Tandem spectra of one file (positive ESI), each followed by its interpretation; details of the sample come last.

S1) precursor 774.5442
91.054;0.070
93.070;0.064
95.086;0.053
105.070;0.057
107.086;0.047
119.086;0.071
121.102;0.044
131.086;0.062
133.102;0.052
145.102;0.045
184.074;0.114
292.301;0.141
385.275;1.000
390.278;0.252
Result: Lipid PE O-40:8 (C45H76NO7P, [M+H]+), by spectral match. Only the total of carbons and double bonds is known. Belongs to ether phosphatidylethanolamine. Eluted at 55.2 min.

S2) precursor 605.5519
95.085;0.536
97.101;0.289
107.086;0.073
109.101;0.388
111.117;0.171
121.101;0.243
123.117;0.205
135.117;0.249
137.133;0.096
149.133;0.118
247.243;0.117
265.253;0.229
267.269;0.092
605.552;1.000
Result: Ion C39H73O4+, likely [M+H-H2O]+ of C39H74O5; structure open. Likely class: Glycerolipids. (p = 0.95). Eluted at 55.2 min.

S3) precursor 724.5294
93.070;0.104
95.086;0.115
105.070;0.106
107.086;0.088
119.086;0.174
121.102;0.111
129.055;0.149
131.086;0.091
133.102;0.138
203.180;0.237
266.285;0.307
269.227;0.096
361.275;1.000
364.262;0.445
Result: Composition C41H75NO7P+; not identified further. Likely class: Glycerophospholipids. (p = 1.00). Eluted at 55.5 min.

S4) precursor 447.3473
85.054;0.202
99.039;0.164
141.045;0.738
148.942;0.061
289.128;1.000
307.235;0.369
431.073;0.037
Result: Unassigned. Eluted at 55.6 min.

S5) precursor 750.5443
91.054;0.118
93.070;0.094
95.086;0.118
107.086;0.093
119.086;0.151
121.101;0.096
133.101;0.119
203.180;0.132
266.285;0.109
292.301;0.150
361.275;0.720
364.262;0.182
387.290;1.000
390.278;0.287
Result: Composition C43H77NO7P+; not identified further. Likely class: Glycerophospholipids. (p = 1.00). Eluted at 55.9 min.

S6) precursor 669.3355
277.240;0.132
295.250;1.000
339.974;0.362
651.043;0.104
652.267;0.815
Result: No confident match or formula. Eluted at 56.3 min.

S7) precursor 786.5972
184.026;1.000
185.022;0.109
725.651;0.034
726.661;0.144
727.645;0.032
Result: No annotation. Eluted at 56.7 min.

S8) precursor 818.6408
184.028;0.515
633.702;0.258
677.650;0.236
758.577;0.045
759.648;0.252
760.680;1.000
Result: Unassigned. Eluted at 57.2 min.

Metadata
Source: Homo sapiens
Mass spectrometer: LTQ Orbitrap Velos
Method: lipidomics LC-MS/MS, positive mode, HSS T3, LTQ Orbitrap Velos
Material: primary lung fibroblasts
Treatment: mock infection (no virus)
Time: 36 h
Project: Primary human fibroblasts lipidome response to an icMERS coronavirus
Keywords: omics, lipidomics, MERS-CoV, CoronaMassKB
